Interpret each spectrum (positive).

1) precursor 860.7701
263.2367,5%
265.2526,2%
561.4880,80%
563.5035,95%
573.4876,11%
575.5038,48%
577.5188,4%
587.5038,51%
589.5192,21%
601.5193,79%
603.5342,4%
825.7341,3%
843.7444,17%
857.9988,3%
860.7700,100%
Lipid: TG 51:3 (C54H98O6, [M+NH4]+). Retention 10.3 min.
Peaks: 860.7700 C54H102NO6+ (precursor) | 843.7444 C54H99O6+ (loss of NH3) | 603.5342 C39H71O4+ | 601.5193 C39H69O4+ | 589.5192 C38H69O4+ | 587.5038 C38H67O4+ | 577.5188 C37H69O4+ | 575.5038 C37H67O4+ | 573.4876 C37H65O4+ | 563.5035 C36H67O4+ | 561.4880 C36H65O4+ | 263.2367 C18H31O+

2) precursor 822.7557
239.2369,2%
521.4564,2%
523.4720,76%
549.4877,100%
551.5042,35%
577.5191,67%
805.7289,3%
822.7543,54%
[M+NH4]+ of TG 48:1, C51H96O6 (rule-based lipid annotation). Retention 10.3 min.
Peaks: 822.7543 C51H100NO6+ (precursor) | 577.5191 C37H69O4+ | 551.5042 C35H67O4+ | 549.4877 C35H65O4+ | 523.4720 C33H63O4+

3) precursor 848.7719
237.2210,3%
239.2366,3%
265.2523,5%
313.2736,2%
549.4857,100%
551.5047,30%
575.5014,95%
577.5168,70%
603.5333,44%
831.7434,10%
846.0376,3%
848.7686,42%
triacylglycerol; TG 50:2; C53H98O6; [M+NH4]+. Retention 10.3 min.
Peaks: 848.7686 C53H102NO6+ (precursor) | 831.7434 C53H99O6+ (loss of NH3) | 603.5333 C39H71O4+ | 577.5168 C37H69O4+ | 575.5014 C37H67O4+ | 551.5047 C35H67O4+ | 549.4857 C35H65O4+ | 265.2523 C18H33O+

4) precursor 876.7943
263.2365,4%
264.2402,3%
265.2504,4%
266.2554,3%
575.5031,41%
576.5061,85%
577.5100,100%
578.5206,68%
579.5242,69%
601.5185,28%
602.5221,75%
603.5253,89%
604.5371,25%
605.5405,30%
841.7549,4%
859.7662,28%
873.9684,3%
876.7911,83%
Formula only (level 4): ion C55H106NO6+; adduct uncertain. Retention 10.4 min.
Peaks: 876.7911 C55H106NO6+ (precursor) | 575.5031 C37H67O4+

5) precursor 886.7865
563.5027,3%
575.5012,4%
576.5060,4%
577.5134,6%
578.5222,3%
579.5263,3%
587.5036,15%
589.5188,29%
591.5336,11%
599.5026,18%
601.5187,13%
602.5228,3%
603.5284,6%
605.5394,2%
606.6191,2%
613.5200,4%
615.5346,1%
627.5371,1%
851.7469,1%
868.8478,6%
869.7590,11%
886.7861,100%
triacylglycerol; TG 53:4; C56H100O6; [M+NH4]+. Retention 10.4 min.
Peaks: 886.7861 C56H104NO6+ (precursor) | 869.7590 C56H101O6+ (loss of NH3) | 851.7469 C56H99O5+ (loss of H2O + NH3) | 627.5371 C41H71O4+ | 615.5346 C40H71O4+ | 613.5200 C40H69O4+ | 606.6191 C40H80NO2+ | 601.5187 C39H69O4+ | 599.5026 C39H67O4+ | 591.5336 C38H71O4+ | 589.5188 C38H69O4+ | 587.5036 C38H67O4+ | 575.5012 C37H67O4+ | 563.5027 C36H67O4+

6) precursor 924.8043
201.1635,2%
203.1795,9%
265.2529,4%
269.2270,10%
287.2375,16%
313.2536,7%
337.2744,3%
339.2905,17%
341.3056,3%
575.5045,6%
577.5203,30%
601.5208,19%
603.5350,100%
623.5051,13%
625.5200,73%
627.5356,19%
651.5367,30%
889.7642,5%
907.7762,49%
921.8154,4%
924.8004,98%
triacylglycerol; TG 56:6; C59H102O6; [M+NH4]+. Retention 10.4 min.
Peaks: 924.8004 C59H106NO6+ (precursor) | 907.7762 C59H103O6+ (loss of NH3) | 889.7642 C59H101O5+ (loss of H2O + NH3) | 651.5367 C43H71O4+ | 627.5356 C41H71O4+ | 625.5200 C41H69O4+ | 623.5051 C41H67O4+ | 603.5350 C39H71O4+ | 601.5208 C39H69O4+ | 577.5203 C37H69O4+ | 575.5045 C37H67O4+ | 339.2905 C21H39O3+ | 313.2536 C22H33O+ | 287.2375 C20H31O+ | 269.2270 C20H29+ | 203.1795 C15H23+

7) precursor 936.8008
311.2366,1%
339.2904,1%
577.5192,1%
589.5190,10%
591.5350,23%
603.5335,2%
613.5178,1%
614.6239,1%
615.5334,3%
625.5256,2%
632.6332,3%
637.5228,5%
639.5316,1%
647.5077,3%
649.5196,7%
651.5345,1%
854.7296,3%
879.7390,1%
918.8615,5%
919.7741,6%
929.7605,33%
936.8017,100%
[M+NH4]+ of TG 57:7, C60H102O6 (rule-based lipid annotation). Retention 10.4 min.
Peaks: 936.8017 C60H106NO6+ (precursor) | 919.7741 C60H103O6+ (loss of NH3) | 879.7390 C57H99O6+ (loss of C3H7N) | 854.7296 C54H96NO6+ (loss of C6H10) | 651.5345 C43H71O4+ | 649.5196 C43H69O4+ | 639.5316 C42H71O4+ | 637.5228 C42H69O4+ | 632.6332 C42H82NO2+ | 615.5334 C40H71O4+ | 603.5335 C39H71O4+ | 591.5350 C38H71O4+ | 589.5190 C38H69O4+ | 577.5192 C37H69O4+ | 339.2904 C21H39O3+

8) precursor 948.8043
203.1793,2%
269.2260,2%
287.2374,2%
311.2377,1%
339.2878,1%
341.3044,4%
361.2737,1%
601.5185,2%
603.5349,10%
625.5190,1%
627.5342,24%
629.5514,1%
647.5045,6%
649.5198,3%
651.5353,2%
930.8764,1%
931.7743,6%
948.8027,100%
triacylglycerol; TG 58:8; C61H102O6; [M+NH4]+. Retention 10.4 min.
Peaks: 948.8027 C61H106NO6+ (precursor) | 931.7743 C61H103O6+ (loss of NH3) | 651.5353 C43H71O4+ | 649.5198 C43H69O4+ | 647.5045 C43H67O4+ | 627.5342 C41H71O4+ | 625.5190 C41H69O4+ | 603.5349 C39H71O4+ | 601.5185 C39H69O4+ | 361.2737 C23H37O3+ | 341.3044 C21H41O3+ | 287.2374 C20H31O+ | 269.2260 C20H29+ | 203.1793 C15H23+

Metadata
Organism: Homo sapiens
Preparation in this study: Serum lipid extraction.
Sample: material: serum; clinical group: secondary progressive multiple sclerosis; method: LC-QTOF positive mode
Data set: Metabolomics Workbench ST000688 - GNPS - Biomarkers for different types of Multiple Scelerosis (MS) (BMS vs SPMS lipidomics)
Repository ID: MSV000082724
